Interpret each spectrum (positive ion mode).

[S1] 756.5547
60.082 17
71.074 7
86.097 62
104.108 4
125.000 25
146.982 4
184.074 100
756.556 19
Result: [M+H]+ of PC 34:3, C42H78NO8P. Confidence 0.99. Observed at 13.9 min.
Annotated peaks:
  m/z 756.556 C42H79NO8P+ precursor
  m/z 184.074 C5H15NO4P+
  m/z 125.000 C2H6O4P+
  m/z 86.097 C5H12N+
  m/z 60.082 C3H10N+

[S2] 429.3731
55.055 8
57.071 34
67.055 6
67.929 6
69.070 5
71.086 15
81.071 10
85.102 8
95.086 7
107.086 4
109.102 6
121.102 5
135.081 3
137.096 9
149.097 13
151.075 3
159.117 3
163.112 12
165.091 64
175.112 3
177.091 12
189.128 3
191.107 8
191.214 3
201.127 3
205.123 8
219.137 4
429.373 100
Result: Ion formula C29H49O2+; adduct and structure open. Likely class: Prenol lipids. Confidence 0.98. Observed at 15.3 min.
Chance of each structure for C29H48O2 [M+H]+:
  Cc1c(C)c2c(c(C)c1O)CCC(C)(C=CCC(C)CCCC(C)CCCC(C)C)O2, p=0.26
  none of these, p=0.74
Annotated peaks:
  m/z 429.373 C29H49O2+ precursor
  m/z 205.123 C13H17O2+
  m/z 191.107 C12H15O2+
  m/z 177.091 C11H13O2+
  m/z 175.112 C12H15O+
  m/z 165.091 C10H13O2+
  m/z 163.112 C11H15O+
  m/z 159.117 C12H15+
  m/z 149.097 C10H13O+
  m/z 137.096 C9H13O+
  m/z 135.081 C9H11O+
  m/z 121.102 C9H13+
  m/z 109.102 C8H13+
  m/z 107.086 C8H11+
  m/z 95.086 C7H11+
  m/z 85.102 C6H13+
  m/z 81.071 C6H9+
  m/z 71.086 C5H11+
  m/z 69.070 C5H9+
  m/z 67.055 C5H7+
  m/z 57.071 C4H9+
  m/z 55.055 C4H7+

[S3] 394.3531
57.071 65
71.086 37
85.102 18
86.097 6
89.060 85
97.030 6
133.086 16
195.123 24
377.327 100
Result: C21H48NO5+; most likely C21H44O5 as [M+NH4]+. No structure assigned. Confidence 0.97. Observed at 13.9 min.
Chance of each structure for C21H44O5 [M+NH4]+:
  2-[2-[2-(2-tridecoxyethoxy)ethoxy]ethoxy]ethanol, CCCCCCCCCCCCCOCCOCCOCCOCCO, p=0.49
  2-[2-[2-[2-(11-methyldodecoxy)ethoxy]ethoxy]ethoxy]ethanol, CC(C)CCCCCCCCCCOCCOCCOCCOCCO, p=0.06
  none of these, p=0.45
Annotated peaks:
  m/z 377.327 C21H45O5+ (NH3 lost)
  m/z 195.123 C8H19O5+ (C13H29N lost)
  m/z 85.102 C6H13+
  m/z 71.086 C5H11+
  m/z 57.071 C4H9+

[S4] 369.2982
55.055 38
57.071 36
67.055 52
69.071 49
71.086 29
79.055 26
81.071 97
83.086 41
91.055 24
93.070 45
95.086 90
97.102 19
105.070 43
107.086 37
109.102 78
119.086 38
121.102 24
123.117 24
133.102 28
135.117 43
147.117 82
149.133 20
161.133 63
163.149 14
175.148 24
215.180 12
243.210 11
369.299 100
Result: Ion formula C22H41O4+; adduct and structure open. Confidence 0.95. Observed at 14.3 min.
Annotated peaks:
  m/z 369.299 C22H41O4+ precursor
  m/z 175.148 C13H19+ (C9H22O4 lost)
  m/z 163.149 C12H19+
  m/z 161.133 C12H17+
  m/z 149.133 C11H17+
  m/z 147.117 C11H15+
  m/z 135.117 C10H15+
  m/z 133.102 C10H13+
  m/z 123.117 C9H15+
  m/z 121.102 C9H13+
  m/z 119.086 C9H11+
  m/z 109.102 C8H13+
  m/z 107.086 C8H11+
  m/z 105.070 C8H9+
  m/z 97.102 C7H13+
  m/z 95.086 C7H11+
  m/z 93.070 C7H9+
  m/z 91.055 C7H7+
  m/z 83.086 C6H11+
  m/z 81.071 C6H9+
  m/z 79.055 C6H7+
  m/z 71.086 C5H11+
  m/z 69.071 C5H9+
  m/z 67.055 C5H7+
  m/z 57.071 C4H9+
  m/z 55.055 C4H7+

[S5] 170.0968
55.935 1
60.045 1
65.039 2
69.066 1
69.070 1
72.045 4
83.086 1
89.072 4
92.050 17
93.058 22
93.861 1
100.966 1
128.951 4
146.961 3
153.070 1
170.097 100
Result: Ion formula C12H12N+; adduct and structure open. Confidence 1.00. Observed at 14.4 min.
Annotated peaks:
  m/z 170.097 C12H12N+ precursor
  m/z 153.070 C12H9+ (NH3 lost)
  m/z 93.058 C6H7N+•
  m/z 92.050 C6H6N+ (C6H6 lost)
  m/z 65.039 C5H5+ (C7H7N lost)

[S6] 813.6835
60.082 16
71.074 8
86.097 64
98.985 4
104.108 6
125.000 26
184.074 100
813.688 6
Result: SM 42:2;O2, C47H93N2O6P, [M+H]+; sphingomyelin by its class-specific fragments. Observed at 13.7 min.
Annotated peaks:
  m/z 813.688 C47H94N2O6P+ precursor
  m/z 184.074 C5H15NO4P+
  m/z 125.000 C2H6O4P+
  m/z 104.108 C5H14NO+
  m/z 86.097 C5H12N+
  m/z 60.082 C3H10N+

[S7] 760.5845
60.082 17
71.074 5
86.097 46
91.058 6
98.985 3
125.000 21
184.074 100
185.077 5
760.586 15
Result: Level 3: PC 34:1 | C42H82NO8P | [M+H]+. Observed at 14.7 min.
Annotated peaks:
  m/z 760.586 C42H83NO8P+ precursor
  m/z 184.074 C5H15NO4P+
  m/z 125.000 C2H6O4P+
  m/z 86.097 C5H12N+
  m/z 60.082 C3H10N+

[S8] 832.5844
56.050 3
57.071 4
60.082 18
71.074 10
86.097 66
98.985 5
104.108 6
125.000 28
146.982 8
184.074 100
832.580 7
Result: Ion formula C46H84NNaO8P+; adduct and structure open. Another ion of the same compound would help confirm this. Confidence 0.97. Observed at 13.5 min.
Annotated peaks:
  m/z 832.580 C46H84NNaO8P+ precursor
  m/z 146.982 C2H5NaO4P+
  m/z 104.108 C5H14NO+
  m/z 86.097 C5H12N+
  m/z 60.082 C3H10N+

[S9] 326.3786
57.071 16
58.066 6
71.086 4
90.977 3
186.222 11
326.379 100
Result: Ion formula C22H48N+; adduct and structure open. Confidence 1.00. Observed at 14.2 min.
Annotated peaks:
  m/z 326.379 C22H48N+ precursor
  m/z 186.222 C12H28N+ (C10H20 lost)
  m/z 71.086 C5H11+
  m/z 58.066 C3H8N+
  m/z 57.071 C4H9+

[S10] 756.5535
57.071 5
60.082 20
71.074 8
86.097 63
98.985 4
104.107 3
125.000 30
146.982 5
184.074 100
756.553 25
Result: [M+H]+ of PC 34:3, C42H78NO8P. Confidence 0.99. Observed at 15.6 min.
Annotated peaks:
  m/z 756.553 C42H79NO8P+ precursor
  m/z 184.074 C5H15NO4P+
  m/z 125.000 C2H6O4P+
  m/z 86.097 C5H12N+
  m/z 60.082 C3H10N+
  m/z 57.071 C4H9+

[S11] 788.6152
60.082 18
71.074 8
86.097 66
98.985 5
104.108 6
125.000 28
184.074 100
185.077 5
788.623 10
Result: Lipid: PC 36:1 (C44H86NO8P, [M+H]+). Observed at 13.9 min.
Annotated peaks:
  m/z 788.623 C44H87NO8P+ precursor
  m/z 184.074 C5H15NO4P+
  m/z 125.000 C2H6O4P+
  m/z 104.108 C5H14NO+
  m/z 98.985 H4O4P+
  m/z 86.097 C5H12N+
  m/z 60.082 C3H10N+

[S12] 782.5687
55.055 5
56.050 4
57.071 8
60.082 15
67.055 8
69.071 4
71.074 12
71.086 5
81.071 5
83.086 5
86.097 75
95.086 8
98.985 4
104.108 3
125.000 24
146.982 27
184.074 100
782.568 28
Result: Ion formula C42H82NNaO8P+; adduct and structure open. Likely class: Glycerophospholipids. Confidence 0.95. Observed at 14.4 min.
Annotated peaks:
  m/z 782.568 C42H82NNaO8P+ precursor
  m/z 146.982 C2H5NaO4P+
  m/z 95.086 C7H11+
  m/z 86.097 C5H12N+
  m/z 83.086 C6H11+
  m/z 81.071 C6H9+
  m/z 71.086 C5H11+
  m/z 69.071 C5H9+
  m/z 67.055 C5H7+
  m/z 60.082 C3H10N+
  m/z 57.071 C4H9+
  m/z 55.055 C4H7+

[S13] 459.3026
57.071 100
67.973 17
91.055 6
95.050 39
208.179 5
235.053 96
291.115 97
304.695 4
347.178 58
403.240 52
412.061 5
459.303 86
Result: Ion formula C28H44O3P+; adduct and structure open. Confidence 0.94. Observed at 15.4 min.
Annotated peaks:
  m/z 459.303 C28H44O3P+ precursor
  m/z 403.240 C24H36O3P+ (C4H8 lost)
  m/z 347.178 C20H28O3P+ (C8H16 lost)
  m/z 291.115 C16H20O3P+ (C12H24 lost)
  m/z 235.053 C12H12O3P+
  m/z 91.055 C7H7+
  m/z 57.071 C4H9+

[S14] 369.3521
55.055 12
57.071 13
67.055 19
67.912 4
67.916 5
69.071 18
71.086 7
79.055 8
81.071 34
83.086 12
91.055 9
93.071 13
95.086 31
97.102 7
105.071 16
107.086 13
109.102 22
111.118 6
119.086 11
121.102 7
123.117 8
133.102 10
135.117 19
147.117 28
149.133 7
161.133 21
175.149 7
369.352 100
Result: Ion formula C27H45+; adduct and structure open. Confidence 1.00. Observed at 13.9 min.
Annotated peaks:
  m/z 369.352 C27H45+ precursor
  m/z 175.149 C13H19+ (C14H26 lost)
  m/z 161.133 C12H17+
  m/z 149.133 C11H17+
  m/z 147.117 C11H15+
  m/z 135.117 C10H15+
  m/z 133.102 C10H13+
  m/z 123.117 C9H15+
  m/z 121.102 C9H13+
  m/z 119.086 C9H11+
  m/z 111.118 C8H15+
  m/z 109.102 C8H13+
  m/z 107.086 C8H11+
  m/z 105.071 C8H9+
  m/z 97.102 C7H13+
  m/z 95.086 C7H11+
  m/z 93.071 C7H9+
  m/z 91.055 C7H7+
  m/z 83.086 C6H11+
  m/z 81.071 C6H9+
  m/z 79.055 C6H7+
  m/z 71.086 C5H11+
  m/z 69.071 C5H9+
  m/z 67.055 C5H7+
  m/z 57.071 C4H9+
  m/z 55.055 C4H7+

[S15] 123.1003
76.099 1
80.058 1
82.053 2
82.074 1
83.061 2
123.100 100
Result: No annotation. Observed at 14.8 min.

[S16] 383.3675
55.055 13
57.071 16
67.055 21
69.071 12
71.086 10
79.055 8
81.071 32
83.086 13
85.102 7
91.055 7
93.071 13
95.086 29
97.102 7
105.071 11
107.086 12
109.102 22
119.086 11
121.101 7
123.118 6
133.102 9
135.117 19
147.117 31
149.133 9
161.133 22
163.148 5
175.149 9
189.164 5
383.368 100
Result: Ion formula C28H47+; adduct and structure open. Confidence 1.00. Observed at 14.2 min.
Chance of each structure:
  Campesterol, CC(C)C(C)CCC(C)C1CCC2C3CC=C4CC(O)CCC4(C)C3CCC12C as [M+H-H2O]+, p=0.26
  6alpha-hydroxycampestanol, CC(C)C(C)CCC(C)C1CCC2C3CC(O)C4CC(O)CCC4(C)C3CCC12C as [M+H-2H2O]+, p=0.04
  none of these, p=0.70
Annotated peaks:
  m/z 383.368 C28H47+ precursor
  m/z 189.164 C14H21+ (C14H26 lost)
  m/z 175.149 C13H19+
  m/z 163.148 C12H19+
  m/z 161.133 C12H17+
  m/z 149.133 C11H17+
  m/z 147.117 C11H15+
  m/z 135.117 C10H15+
  m/z 133.102 C10H13+
  m/z 123.118 C9H15+
  m/z 121.101 C9H13+
  m/z 119.086 C9H11+
  m/z 109.102 C8H13+
  m/z 107.086 C8H11+
  m/z 105.071 C8H9+
  m/z 97.102 C7H13+
  m/z 95.086 C7H11+
  m/z 93.071 C7H9+
  m/z 91.055 C7H7+
  m/z 85.102 C6H13+
  m/z 83.086 C6H11+
  m/z 81.071 C6H9+
  m/z 79.055 C6H7+
  m/z 71.086 C5H11+
  m/z 69.071 C5H9+
  m/z 67.055 C5H7+
  m/z 57.071 C4H9+
  m/z 55.055 C4H7+

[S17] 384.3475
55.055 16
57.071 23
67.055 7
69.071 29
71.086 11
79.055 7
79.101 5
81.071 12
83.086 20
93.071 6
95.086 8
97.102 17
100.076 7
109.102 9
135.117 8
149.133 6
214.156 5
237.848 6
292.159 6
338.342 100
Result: C23H46NO3+; most likely C23H45NO3 as [M+H]+. No structure assigned. Likely class: Fatty Acyls. Confidence 0.95. Observed at 14.8 min.
Annotated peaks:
  m/z 338.342 C22H44NO+ (CH2O2 lost)
  m/z 149.133 C11H17+
  m/z 135.117 C10H15+
  m/z 109.102 C8H13+
  m/z 100.076 C5H10NO+
  m/z 97.102 C7H13+
  m/z 95.086 C7H11+
  m/z 93.071 C7H9+
  m/z 83.086 C6H11+
  m/z 81.071 C6H9+
  m/z 79.055 C6H7+
  m/z 71.086 C5H11+
  m/z 69.071 C5H9+
  m/z 67.055 C5H7+
  m/z 57.071 C4H9+
  m/z 55.055 C4H7+

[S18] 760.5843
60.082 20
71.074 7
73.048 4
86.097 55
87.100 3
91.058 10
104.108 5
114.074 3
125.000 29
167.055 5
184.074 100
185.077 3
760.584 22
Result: Lipid: PC 34:1 (C42H82NO8P, [M+H]+). Observed at 15.1 min.
Annotated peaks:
  m/z 760.584 C42H83NO8P+ precursor
  m/z 184.074 C5H15NO4P+
  m/z 125.000 C2H6O4P+
  m/z 104.108 C5H14NO+
  m/z 86.097 C5H12N+
  m/z 60.082 C3H10N+

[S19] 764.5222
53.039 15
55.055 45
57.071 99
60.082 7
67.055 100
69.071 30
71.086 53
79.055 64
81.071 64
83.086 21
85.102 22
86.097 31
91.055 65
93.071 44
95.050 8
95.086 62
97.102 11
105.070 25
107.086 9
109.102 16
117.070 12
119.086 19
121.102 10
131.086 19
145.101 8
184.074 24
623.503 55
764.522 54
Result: Ion formula C43H75NO8P+; adduct and structure open. Confidence 1.00. Observed at 13.8 min.
Annotated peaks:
  m/z 764.522 C43H75NO8P+ precursor
  m/z 184.074 C5H15NO4P+
  m/z 145.101 C11H13+
  m/z 131.086 C10H11+
  m/z 121.102 C9H13+
  m/z 119.086 C9H11+
  m/z 117.070 C9H9+
  m/z 109.102 C8H13+
  m/z 107.086 C8H11+
  m/z 105.070 C8H9+
  m/z 97.102 C7H13+
  m/z 95.086 C7H11+
  m/z 95.050 C6H7O+
  m/z 93.071 C7H9+
  m/z 91.055 C7H7+
  m/z 86.097 C5H12N+
  m/z 85.102 C6H13+
  m/z 83.086 C6H11+
  m/z 81.071 C6H9+
  m/z 79.055 C6H7+
  m/z 71.086 C5H11+
  m/z 69.071 C5H9+
  m/z 67.055 C5H7+
  m/z 60.082 C3H10N+
  m/z 57.071 C4H9+
  m/z 55.055 C4H7+
  m/z 53.039 C4H5+

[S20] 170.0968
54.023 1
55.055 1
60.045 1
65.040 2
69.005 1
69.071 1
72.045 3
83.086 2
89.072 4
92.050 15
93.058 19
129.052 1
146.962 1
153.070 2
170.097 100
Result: Ion formula C12H12N+; adduct and structure open. Likely class: Benzene and substituted derivatives. Confidence 1.00. Observed at 15.2 min.
Annotated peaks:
  m/z 170.097 C12H12N+ precursor
  m/z 153.070 C12H9+ (NH3 lost)
  m/z 93.058 C6H7N+•
  m/z 92.050 C6H6N+ (C6H6 lost)
  m/z 65.040 C5H5+ (C7H7N lost)
  m/z 55.055 C4H7+ (C8H5N lost)

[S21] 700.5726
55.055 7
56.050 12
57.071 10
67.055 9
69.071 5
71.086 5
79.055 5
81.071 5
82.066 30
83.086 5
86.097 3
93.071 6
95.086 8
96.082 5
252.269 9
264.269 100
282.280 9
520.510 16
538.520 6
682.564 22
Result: Level 3: HexCer 18:1;O2/16:0 | C40H77NO8 | [M+H]+. Observed at 14.0 min.
Annotated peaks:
  m/z 682.564 C40H76NO7+ (H2O lost)
  m/z 538.520 C34H68NO3+ (C6H10O5 lost)
  m/z 520.510 C34H66NO2+ (C6H12O6 lost)
  m/z 282.280 C18H36NO+
  m/z 264.269 C18H34N+
  m/z 252.269 C17H34N+
  m/z 96.082 C6H10N+
  m/z 95.086 C7H11+
  m/z 93.071 C7H9+
  m/z 83.086 C6H11+
  m/z 82.066 C5H8N+
  m/z 81.071 C6H9+
  m/z 79.055 C6H7+
  m/z 71.086 C5H11+
  m/z 69.071 C5H9+
  m/z 67.055 C5H7+
  m/z 57.071 C4H9+
  m/z 56.050 C3H6N+
  m/z 55.055 C4H7+

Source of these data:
Organism: Mus musculus
MS platform: Q Exactive
Preparation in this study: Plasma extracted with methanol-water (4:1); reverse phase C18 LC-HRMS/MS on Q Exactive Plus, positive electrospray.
Sample: extract: methanol-water (4:1); strain: C57Bl/6j; material: blood plasma; treatment: control diet; method: C18 positive, Q Exactive Plus; health: healthy
Dataset: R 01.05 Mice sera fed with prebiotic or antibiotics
Tags: C57Bl/6, Mice, plasma
